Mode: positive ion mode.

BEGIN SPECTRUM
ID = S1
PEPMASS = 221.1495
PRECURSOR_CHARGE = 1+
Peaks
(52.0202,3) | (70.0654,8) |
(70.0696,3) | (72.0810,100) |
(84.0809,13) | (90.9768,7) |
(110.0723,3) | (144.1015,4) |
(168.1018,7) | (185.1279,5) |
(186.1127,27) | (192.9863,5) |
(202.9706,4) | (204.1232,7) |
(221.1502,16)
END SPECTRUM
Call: Composition C9H21N2O4+; not identified further. Eluted at 0.2 min.

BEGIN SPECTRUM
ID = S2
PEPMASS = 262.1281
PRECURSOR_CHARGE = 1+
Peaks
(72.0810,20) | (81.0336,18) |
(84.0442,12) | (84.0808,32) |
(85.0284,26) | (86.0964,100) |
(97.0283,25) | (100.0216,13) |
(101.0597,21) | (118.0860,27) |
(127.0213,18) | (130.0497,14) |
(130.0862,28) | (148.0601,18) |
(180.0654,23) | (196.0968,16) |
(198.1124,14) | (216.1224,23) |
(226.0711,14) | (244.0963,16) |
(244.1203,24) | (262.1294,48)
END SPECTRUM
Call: Composition C11H20NO6+; not identified further. Eluted at 0.4 min.
Structure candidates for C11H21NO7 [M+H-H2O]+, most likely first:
CC(C)C(NCC(=O)C(O)C(O)C(O)CO)C(=O)O 0.09
N-(1-Deoxy-1-fructosyl)valine, CC(C)C(NCC1(O)OC(CO)C(O)C1O)C(=O)O 0.04
none of these 0.87

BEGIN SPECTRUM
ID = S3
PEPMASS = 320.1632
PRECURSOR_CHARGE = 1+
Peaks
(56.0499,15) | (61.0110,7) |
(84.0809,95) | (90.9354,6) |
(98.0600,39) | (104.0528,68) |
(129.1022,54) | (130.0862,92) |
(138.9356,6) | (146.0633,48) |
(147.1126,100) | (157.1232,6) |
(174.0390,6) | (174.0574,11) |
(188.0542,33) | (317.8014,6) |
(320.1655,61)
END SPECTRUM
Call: Ion C13H26N3O4S+, likely [M+H]+ of C13H25N3O4S; structure open. Class: Carboxylic acids and derivatives. Eluted at 0.5 min.
Structure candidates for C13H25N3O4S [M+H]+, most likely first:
CSCCC(NC(C)=O)C(=O)NC(CCCCN)C(=O)O (in silico) 0.22
none of these 0.78

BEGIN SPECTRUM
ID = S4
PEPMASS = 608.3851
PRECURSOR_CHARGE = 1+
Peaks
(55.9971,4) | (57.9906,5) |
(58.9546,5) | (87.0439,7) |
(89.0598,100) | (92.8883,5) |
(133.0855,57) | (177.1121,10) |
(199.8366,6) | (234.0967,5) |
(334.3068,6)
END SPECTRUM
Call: [M+NH4]+ of C26H54O14: HO-PEG13-OH, OCCOCCOCCOCCOCCOCCOCCOCCOCCOCCOCCOCCOCCO. Eluted at 3.0 min.
Structure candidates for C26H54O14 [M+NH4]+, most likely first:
HO-PEG13-OH, OCCOCCOCCOCCOCCOCCOCCOCCOCCOCCOCCOCCOCCO 0.95
none of these 0.05

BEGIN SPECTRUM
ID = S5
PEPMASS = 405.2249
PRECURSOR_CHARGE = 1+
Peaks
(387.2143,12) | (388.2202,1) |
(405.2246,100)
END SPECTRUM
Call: Ion C21H34NaO6+, likely [M+Na]+ of C21H34O6; structure open. Eluted at 3.1 min.

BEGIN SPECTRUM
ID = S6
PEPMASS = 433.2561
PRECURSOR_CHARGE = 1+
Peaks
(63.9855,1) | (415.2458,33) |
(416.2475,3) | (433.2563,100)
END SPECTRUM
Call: Composition C23H38NaO6+; not identified further. Eluted at 3.1 min.

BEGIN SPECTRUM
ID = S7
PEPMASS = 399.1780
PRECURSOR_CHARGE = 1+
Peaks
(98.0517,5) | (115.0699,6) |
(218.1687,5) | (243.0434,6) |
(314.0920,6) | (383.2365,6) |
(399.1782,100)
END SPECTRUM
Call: Not annotated. Eluted at 3.2 min.

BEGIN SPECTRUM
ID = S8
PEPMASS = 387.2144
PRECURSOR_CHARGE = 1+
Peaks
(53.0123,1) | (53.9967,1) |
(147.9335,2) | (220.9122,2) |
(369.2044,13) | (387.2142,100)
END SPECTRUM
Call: Composition C21H32NaO5+; not identified further. Eluted at 3.5 min.

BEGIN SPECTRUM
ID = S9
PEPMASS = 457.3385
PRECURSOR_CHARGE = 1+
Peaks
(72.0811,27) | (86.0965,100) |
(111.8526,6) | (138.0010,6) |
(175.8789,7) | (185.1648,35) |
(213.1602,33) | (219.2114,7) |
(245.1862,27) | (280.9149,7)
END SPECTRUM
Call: Ion C23H45N4O5+, likely [M+H]+ of C23H44N4O5; structure open. Eluted at 3.5 min.

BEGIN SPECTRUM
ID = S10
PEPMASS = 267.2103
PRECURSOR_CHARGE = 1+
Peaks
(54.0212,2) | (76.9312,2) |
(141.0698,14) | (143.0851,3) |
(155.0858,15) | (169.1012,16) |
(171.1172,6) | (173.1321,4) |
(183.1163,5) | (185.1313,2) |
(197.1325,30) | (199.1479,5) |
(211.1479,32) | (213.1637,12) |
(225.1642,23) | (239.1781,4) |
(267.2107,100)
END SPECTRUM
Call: Composition C20H27+; not identified further. Eluted at 4.1 min.

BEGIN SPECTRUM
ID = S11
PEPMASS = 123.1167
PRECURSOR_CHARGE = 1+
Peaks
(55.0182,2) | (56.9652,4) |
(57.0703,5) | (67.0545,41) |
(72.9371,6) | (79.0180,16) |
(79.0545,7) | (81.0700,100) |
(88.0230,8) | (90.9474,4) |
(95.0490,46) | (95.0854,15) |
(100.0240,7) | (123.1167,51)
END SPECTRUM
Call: Composition C9H15+; not identified further. Eluted at 4.1 min.

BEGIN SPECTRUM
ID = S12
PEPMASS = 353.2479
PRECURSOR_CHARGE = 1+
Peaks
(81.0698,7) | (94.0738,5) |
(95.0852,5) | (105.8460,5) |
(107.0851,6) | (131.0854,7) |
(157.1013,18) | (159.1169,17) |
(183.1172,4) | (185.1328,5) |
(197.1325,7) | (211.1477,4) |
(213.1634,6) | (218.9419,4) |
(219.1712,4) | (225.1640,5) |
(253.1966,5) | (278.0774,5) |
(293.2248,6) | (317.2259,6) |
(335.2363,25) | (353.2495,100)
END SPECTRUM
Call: Unassigned. Eluted at 4.2 min.

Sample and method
Sample origin: Rattus
MS platform: Q Exactive
Preparation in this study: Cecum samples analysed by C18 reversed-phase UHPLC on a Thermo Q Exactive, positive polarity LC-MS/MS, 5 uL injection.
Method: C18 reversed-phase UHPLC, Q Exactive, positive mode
Material: cecum
Project: SEED - Rat Cecum
